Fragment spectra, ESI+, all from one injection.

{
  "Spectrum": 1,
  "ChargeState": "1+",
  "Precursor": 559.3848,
  "peak_list": [[81.0338, 25, "C5H5O+"], [83.0494, 36, "C5H7O+"], [83.0858, 57, "C6H11+"], [95.0856, 22, "C7H11+"], [101.0599, 20, "C5H9O2+"], [111.0442, 100, "C6H7O2+"], [111.0806, 25, "C7H11O+"], [129.0547, 22, "C6H9O3+"], [175.0967, 38, "C8H15O4+"], [285.1336, 27, "C14H21O6+"]]
}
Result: Likely formula C30H54O9 ([M+H]+, ion C30H55O9+). RT = 435 s

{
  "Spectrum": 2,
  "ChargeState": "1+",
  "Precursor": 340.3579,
  "peak_list": [[81.0702, 5, "C6H9+"], [85.1014, 7, "C6H13+"], [95.0857, 7, "C7H11+"], [113.0962, 7, "C7H13O+"], [155.1432, 100, "C10H19O+"], [186.2218, 14, "C12H28N+"], [340.3579, 36, "precursor"]]
}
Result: Ion formula C22H46NO+; adduct and structure open. RT = 367 s

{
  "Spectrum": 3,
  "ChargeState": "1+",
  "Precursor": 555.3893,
  "peak_list": [[81.0702, 16, "C6H9+"], [83.0494, 22, "C5H7O+"], [83.0858, 29, "C6H11+"], [89.0598, 21], [95.0857, 10, "C7H11+"], [97.1014, 67, "C7H13+"], [107.0857, 19, "C8H11+"], [111.0442, 100, "C6H7O2+"], [125.0963, 61, "C8H13O+"], [189.1125, 34, "C9H17O4+"]]
}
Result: Tentative composition C31H55O8+. This ion alone may not settle the call. RT = 453 s

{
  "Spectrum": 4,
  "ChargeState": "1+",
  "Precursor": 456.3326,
  "peak_list": [[85.1014, 4, "C6H13+"], [87.0443, 100, "C4H7O2+"], [89.0599, 6], [121.0650, 11, "C8H9O+"], [133.0861, 3], [165.0914, 7, "C10H13O2+"], [227.1283, 11, "C12H19O4+"]]
}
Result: The ion is best explained as C25H46NO6+. RT = 422 s

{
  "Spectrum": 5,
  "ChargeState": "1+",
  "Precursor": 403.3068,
  "peak_list": [[81.0338, 51, "C5H5O+"], [81.0701, 27, "C6H9+"], [83.0494, 54, "C5H7O+"], [85.0286, 27, "C4H5O2+"], [85.1014, 26, "C6H13+"], [95.0857, 42, "C7H11+"], [111.0442, 38, "C6H7O2+"], [129.0547, 100, "C6H9O3+"], [147.0654, 23, "C6H11O4+"], [385.2958, 40, "C22H41O5+"]]
}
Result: Likely formula C22H42O6 ([M+H]+, ion C22H43O6+). RT = 409 s.
Candidates, with the chance of each: Span 40, CCCCCCCCCCCCCCCC(=O)OCC(O)C1OCC(O)C1O as [M+H]+, p=28%; CCCCCCCCCCCCCCCC(=O)OC(CO)C(O)C(O)C(O)CO as [M+H-H2O]+, p=18%; CCCCCCCCCCCCCCCC(=O)OC(C(O)CO)C(O)C(O)CO as [M+H-H2O]+, p=18%; 2,3,4,5,6-pentahydroxyhexyl hexadecanoate, CCCCCCCCCCCCCCCC(=O)OCC(O)C(O)C(O)C(O)CO as [M+H-H2O]+, p=10%; none of these, p=26%

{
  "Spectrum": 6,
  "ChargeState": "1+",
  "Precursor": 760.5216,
  "peak_list": [[83.0495, 11, "C5H7O+"], [83.0858, 13, "C6H11+"], [95.0492, 12, "C6H7O+"], [97.1014, 30, "C7H13+"], [111.0442, 100, "C6H7O2+"], [125.0963, 40, "C8H13O+"], [189.1125, 35, "C9H17O4+"], [299.1484, 13, "C15H23O6+"], [469.2436, 25], [707.4735, 14, "C40H67O10+"]]
}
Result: Likely formula C40H70O12 ([M+NH4]+, ion C40H74NO12+). RT = 467 s

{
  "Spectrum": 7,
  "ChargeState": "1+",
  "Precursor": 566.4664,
  "peak_list": [[81.0701, 2], [89.0600, 7], [91.9067, 3], [95.0858, 4, "C7H11+"], [115.0754, 3], [129.0912, 22, "C7H13O2+"], [133.0860, 4], [143.1069, 71, "C8H15O2+"], [311.2947, 100, "C20H39O2+"]]
}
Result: Likely formula C30H60O8 ([M+NH4]+, ion C30H64NO8+). Class: Fatty Acyls. RT = 488 s.
Candidates for C30H60O8 [M+NH4]+, with the chance of each: CCCCCCCCCCCCCCCCCC(=O)OCCOCCOCCOCCOCCOCCO, p=53%; CCCCCCCCCCCCCCCCC(CCOCCOCCOCCOCCOCCO)C(=O)O, p=3%; none of these, p=44%

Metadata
Study organism: Homo sapiens
Instrument: Q Exactive
Material: surface swab
Extract: ethanol
Setting: house
Project: Homechem LCMS data
